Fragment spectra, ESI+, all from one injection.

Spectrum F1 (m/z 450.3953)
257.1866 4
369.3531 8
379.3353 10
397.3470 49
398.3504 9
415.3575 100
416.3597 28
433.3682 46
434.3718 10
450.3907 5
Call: Peaks explained: 415.3575 C28H47O2+, 397.3470 C28H45O+. Ion C28H52NO3+, likely [M+NH4]+ of C28H48O3; structure open. Confidence 0.96. It comes off at 814 s.

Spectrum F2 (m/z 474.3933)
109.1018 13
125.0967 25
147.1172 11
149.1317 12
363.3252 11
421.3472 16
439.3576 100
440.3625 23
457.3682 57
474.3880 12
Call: Main product ions: 457.3682 C30H49O3+, 439.3576 C30H47O2+, 125.0967 C8H13O+. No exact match. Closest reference: 2a-Acetoxy-3,22-stictandione, CC(=O)OC1CC2(C)C(CCC3(C)C2CCC2C4(C)CCC(C)(C)C(=O)C4CCC23C)C(C)(C)C1=O ([M+NH4]+ 516.4047), shifted by -42.0106 (-C2H2O). So [M+NH4]+ of C30H48O3. The scaffold is a hypothesis. It comes off at 781 s.

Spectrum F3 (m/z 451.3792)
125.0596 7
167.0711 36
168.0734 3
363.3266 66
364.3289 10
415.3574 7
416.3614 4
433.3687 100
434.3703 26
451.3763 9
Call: Fragment formulas: 433.3687 C28H49O3+, 363.3266 C24H43O2+, 167.0711 C9H11O3+. Ion C28H51O4+, likely [M+H]+ of C28H50O4; structure open. Confidence 0.81. It comes off at 832 s.

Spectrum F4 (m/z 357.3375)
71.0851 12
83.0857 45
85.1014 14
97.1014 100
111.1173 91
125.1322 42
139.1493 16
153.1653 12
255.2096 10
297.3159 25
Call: Ion C22H45O3+, likely [M+H]+ of C22H44O3; structure open. Confidence 0.97. It comes off at 806 s.

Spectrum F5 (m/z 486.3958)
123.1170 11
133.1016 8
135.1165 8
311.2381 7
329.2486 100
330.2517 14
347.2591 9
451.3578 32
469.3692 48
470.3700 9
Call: Fragment formulas: 469.3692 C31H49O3+, 451.3578 C31H47O2+, 347.2591 C22H35O3+, 329.2486 C22H33O2+, 311.2381 C22H31O+. Ion C31H52NO3+, likely [M+NH4]+ of C31H48O3; structure open. Confidence 0.89. It comes off at 797 s.

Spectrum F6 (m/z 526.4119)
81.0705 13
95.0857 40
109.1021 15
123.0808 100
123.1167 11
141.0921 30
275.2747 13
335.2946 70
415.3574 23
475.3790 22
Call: Peaks explained: 335.2946 C22H39O2+, 141.0921 C8H13O2+, 123.0808 C8H11O+, 95.0857 C7H11+. Ion C30H56NO6+, likely [M+NH4]+ of C30H52O6; structure open. Confidence 0.99. It comes off at 834 s.

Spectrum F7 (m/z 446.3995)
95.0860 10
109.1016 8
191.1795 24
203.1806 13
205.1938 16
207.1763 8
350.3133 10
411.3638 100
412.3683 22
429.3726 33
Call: Assigned ions: 429.3726 C29H49O2+, 411.3638 C29H47O+, 191.1795 C14H23+. Ion C29H52NO2+, likely [M+NH4]+ of C29H48O2; structure open. Confidence 0.97. It comes off at 769 s.

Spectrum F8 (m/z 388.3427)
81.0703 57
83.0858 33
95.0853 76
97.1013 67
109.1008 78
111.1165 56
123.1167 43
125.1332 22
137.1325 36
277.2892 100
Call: Ion C22H46NO4+, likely [M+NH4]+ of C22H42O4; structure open. Confidence 0.99. It comes off at 757 s.

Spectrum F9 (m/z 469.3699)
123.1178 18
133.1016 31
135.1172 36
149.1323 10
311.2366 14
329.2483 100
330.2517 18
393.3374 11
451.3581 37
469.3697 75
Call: Assigned ions: 451.3581 C31H47O2+, 329.2483 C22H33O2+, 311.2366 C22H31O+. The ion is C31H49O3+. Confidence 1.00. It comes off at 797 s.

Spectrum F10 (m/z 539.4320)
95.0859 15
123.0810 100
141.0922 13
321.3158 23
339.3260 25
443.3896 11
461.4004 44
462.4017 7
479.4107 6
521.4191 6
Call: Assigned ions: 461.4004 C30H53O3+, 123.0810 C8H11O+. Tentative composition C32H59O6+. Confidence 0.81. It comes off at 838 s.

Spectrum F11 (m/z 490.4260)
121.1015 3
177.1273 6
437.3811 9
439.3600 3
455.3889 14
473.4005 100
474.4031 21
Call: Ion C31H56NO3+, likely [M+NH4]+ of C31H52O3; structure open. Confidence 0.95. It comes off at 790 s.

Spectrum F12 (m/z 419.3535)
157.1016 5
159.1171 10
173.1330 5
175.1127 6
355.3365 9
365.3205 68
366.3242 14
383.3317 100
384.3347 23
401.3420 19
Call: Fragment formulas: 383.3317 C27H43O+, 365.3205 C27H41+. Ion C27H47O3+, likely [M+H]+ of C27H46O3; structure open. Confidence 0.97. It comes off at 820 s.

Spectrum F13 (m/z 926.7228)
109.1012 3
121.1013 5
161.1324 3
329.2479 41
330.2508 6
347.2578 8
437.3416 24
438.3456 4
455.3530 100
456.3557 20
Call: The ion is C60H96NO6+. This ion alone may not settle the call. Confidence 0.92. It comes off at 752 s.

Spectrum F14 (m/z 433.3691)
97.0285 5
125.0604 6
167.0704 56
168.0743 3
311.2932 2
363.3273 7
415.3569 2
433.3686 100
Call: Main product ions: 363.3273 C24H43O2+, 167.0704 C9H11O3+, 125.0604 C7H9O2+, 97.0285 C5H5O2+. Tentative composition C28H49O3+. Confidence 0.55. It comes off at 822 s.

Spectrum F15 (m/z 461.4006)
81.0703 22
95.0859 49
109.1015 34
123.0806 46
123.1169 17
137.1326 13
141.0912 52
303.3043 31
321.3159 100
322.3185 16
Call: Main product ions: 321.3159 C22H41O+, 141.0912 C8H13O2+, 123.0806 C8H11O+, 95.0859 C7H11+. The ion is C30H53O3+. Confidence 0.93. It comes off at 792 s.

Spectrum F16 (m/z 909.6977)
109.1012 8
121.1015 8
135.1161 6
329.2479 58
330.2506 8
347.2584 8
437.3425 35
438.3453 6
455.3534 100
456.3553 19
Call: Fragment formulas: 455.3534 C30H47O3+, 437.3425 C30H45O2+, 347.2584 C22H35O3+, 329.2479 C22H33O2+. The ion is C60H93O6+. Confidence 0.94. It comes off at 752 s.

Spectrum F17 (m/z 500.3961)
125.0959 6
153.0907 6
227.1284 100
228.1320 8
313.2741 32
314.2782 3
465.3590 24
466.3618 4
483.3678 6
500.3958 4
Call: Fragment formulas: 313.2741 C19H37O3+, 227.1284 C12H19O4+. The ion is C28H54NO6+. Class: Glycerolipids. Confidence 0.97. It comes off at 801 s.

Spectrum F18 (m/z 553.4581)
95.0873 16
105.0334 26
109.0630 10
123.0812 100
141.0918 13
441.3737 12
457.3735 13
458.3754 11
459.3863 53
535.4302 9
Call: The ion is C32H61N2O5+. This ion alone may not settle the call. Confidence 0.95. It comes off at 795 s.

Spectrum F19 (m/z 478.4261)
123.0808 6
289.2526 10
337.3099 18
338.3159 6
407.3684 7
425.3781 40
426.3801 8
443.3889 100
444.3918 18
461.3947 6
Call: Peaks explained: 443.3889 C30H51O2+, 425.3781 C30H49O+, 337.3099 C22H41O2+, 289.2526 C20H33O+. Ion C30H56NO3+, likely [M+NH4]+ of C30H52O3; structure open. Confidence 0.97. It comes off at 789 s.

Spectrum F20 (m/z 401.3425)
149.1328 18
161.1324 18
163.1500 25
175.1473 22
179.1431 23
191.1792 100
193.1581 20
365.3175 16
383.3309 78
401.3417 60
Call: Fragments: 383.3309 C27H43O+, 191.1792 C14H23+, 179.1431 C12H19O+. The ion is C27H45O2+. Confidence 1.00. It comes off at 760 s.

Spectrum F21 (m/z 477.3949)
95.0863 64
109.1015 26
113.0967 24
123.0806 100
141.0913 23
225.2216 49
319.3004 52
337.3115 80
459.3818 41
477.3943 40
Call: Peaks explained: 337.3115 C22H41O2+, 123.0806 C8H11O+, 95.0863 C7H11+. The ion is C30H53O4+. Confidence 0.99. It comes off at 802 s.

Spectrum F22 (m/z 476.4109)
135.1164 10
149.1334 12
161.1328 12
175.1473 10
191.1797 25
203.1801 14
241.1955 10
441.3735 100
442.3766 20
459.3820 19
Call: Peaks explained: 441.3735 C30H49O2+, 191.1797 C14H23+. The ion is C30H54NO3+. Confidence 1.00. It comes off at 774 s.

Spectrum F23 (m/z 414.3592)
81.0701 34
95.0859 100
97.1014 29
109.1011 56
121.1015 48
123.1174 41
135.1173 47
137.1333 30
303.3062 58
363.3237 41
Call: Main product ions: 303.3062 C22H39+, 95.0859 C7H11+. Ion C24H48NO4+, likely [M+NH4]+ of C24H44O4; structure open. Confidence 0.90. It comes off at 792 s.

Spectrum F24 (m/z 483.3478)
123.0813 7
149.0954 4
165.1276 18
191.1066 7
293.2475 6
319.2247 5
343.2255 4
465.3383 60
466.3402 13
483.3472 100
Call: Main product ions: 465.3383 C31H45O3+, 293.2475 C19H33O2+, 191.1066 C12H15O2+, 165.1276 C11H17O+, 123.0813 C8H11O+. The ion is C31H47O4+. Confidence 0.99. It comes off at 755 s.

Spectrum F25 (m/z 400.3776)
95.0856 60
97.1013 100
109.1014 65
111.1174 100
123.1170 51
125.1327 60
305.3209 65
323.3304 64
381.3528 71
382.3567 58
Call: Fragments: 305.3209 C22H41+, 111.1174 C8H15+, 97.1013 C7H13+. Ion C24H50NO3+, likely [M+NH4]+ of C24H46O3; structure open. Confidence 0.94. It comes off at 832 s.

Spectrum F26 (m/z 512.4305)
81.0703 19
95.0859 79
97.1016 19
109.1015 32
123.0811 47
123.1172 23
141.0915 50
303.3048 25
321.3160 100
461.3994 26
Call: Main product ions: 321.3160 C22H41O+, 141.0915 C8H13O2+, 95.0859 C7H11+. Ion C30H58NO5+, likely [M+NH4]+ of C30H54O5; structure open. Confidence 0.99. It comes off at 793 s.

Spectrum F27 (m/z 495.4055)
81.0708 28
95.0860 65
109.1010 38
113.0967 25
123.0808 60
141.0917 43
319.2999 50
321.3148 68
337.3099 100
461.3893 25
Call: Main product ions: 337.3099 C22H41O2+, 321.3148 C22H41O+, 123.0808 C8H11O+, 95.0860 C7H11+. Tentative composition C30H55O5+. Confidence 0.84. It comes off at 794 s.

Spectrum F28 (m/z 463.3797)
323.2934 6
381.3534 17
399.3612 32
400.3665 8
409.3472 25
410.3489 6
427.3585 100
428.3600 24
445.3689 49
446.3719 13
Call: Ion C29H51O4+, likely [M+H]+ of C29H50O4; structure open. Confidence 0.97. It comes off at 778 s.

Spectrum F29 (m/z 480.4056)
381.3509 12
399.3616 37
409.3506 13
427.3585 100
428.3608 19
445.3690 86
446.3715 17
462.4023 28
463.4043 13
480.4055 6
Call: The ion is C29H54NO4+. Confidence 0.93. It comes off at 768 s.

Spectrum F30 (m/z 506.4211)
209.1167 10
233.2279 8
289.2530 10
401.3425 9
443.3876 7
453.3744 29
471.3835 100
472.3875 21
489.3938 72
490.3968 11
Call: Main product ions: 489.3938 C31H53O4+, 471.3835 C31H51O3+, 453.3744 C31H49O2+, 401.3425 C27H45O2+, 289.2530 C20H33O+, 209.1167 C12H17O3+. Ion C31H56NO4+, likely [M+NH4]+ of C31H52O4; structure open. Confidence 0.96. It comes off at 779 s.

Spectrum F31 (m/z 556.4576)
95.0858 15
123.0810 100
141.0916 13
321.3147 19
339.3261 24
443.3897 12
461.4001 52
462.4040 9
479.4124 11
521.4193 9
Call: Fragment formulas: 461.4001 C30H53O3+, 339.3261 C22H43O2+, 321.3147 C22H41O+, 123.0810 C8H11O+. Ion C32H62NO6+, likely [M+NH4]+ of C32H58O6; structure open. Confidence 0.99. It comes off at 838 s.

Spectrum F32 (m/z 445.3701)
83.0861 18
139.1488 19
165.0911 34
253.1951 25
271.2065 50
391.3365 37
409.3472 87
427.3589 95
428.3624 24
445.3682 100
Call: Main product ions: 427.3589 C29H47O2+, 409.3472 C29H45O+, 271.2065 C19H27O+. The ion is C29H49O3+. Confidence 0.97. It comes off at 837 s.

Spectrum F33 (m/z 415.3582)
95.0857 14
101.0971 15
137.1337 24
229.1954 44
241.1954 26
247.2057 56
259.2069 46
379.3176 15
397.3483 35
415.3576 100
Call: Fragments: 397.3483 C28H45O+, 259.2069 C18H27O+, 247.2057 C17H27O+, 241.1954 C18H25+, 229.1954 C17H25+, 137.1337 C10H17+. The ion is C28H47O2+. Confidence 1.00. It comes off at 813 s.

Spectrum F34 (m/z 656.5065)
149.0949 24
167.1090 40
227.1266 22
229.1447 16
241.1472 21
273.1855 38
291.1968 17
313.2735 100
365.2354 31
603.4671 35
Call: Main product ions: 603.4671 C37H63O6+, 313.2735 C19H37O3+, 291.1968 C18H27O3+, 273.1855 C18H25O2+. The ion is C37H70NO8+. Confidence 0.98. It comes off at 788 s.

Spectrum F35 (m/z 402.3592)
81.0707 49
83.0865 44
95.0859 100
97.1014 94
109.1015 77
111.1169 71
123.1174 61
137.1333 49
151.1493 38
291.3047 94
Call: Fragments: 97.1014 C7H13+, 95.0859 C7H11+. Ion C23H48NO4+, likely [M+NH4]+ of C23H44O4; structure open. Confidence 0.99. It comes off at 804 s.

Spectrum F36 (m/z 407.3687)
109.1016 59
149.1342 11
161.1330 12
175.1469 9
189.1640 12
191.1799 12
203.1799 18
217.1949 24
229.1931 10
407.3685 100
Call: The ion is C30H47+. Confidence 0.96. It comes off at 759 s.
Ranked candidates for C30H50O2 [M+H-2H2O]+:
- Betulin, C=C(C)C1CCC2(CO)CCC3(C)C(CCC4C5(C)CCC(O)C(C)(C)C5CCC43C)C12, p=0.13
- not listed, p=0.87

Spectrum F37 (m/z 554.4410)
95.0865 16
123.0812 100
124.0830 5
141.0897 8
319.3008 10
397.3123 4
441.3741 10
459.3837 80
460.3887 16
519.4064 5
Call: Ion C32H60NO6+, likely [M+NH4]+ of C32H56O6; structure open. Confidence 0.96. It comes off at 788 s.

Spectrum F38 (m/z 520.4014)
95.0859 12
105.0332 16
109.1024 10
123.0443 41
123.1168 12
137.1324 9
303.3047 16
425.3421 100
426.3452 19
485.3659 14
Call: Ion C31H54NO5+, likely [M+NH4]+ of C31H50O5; structure open. Confidence 0.98. It comes off at 835 s.

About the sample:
Source given for the study: eudicotyledons
MS platform: Maxis II q-TOF
Preparation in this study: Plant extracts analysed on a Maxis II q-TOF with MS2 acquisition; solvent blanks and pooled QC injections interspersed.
Dataset: Various plant parts
MassIVE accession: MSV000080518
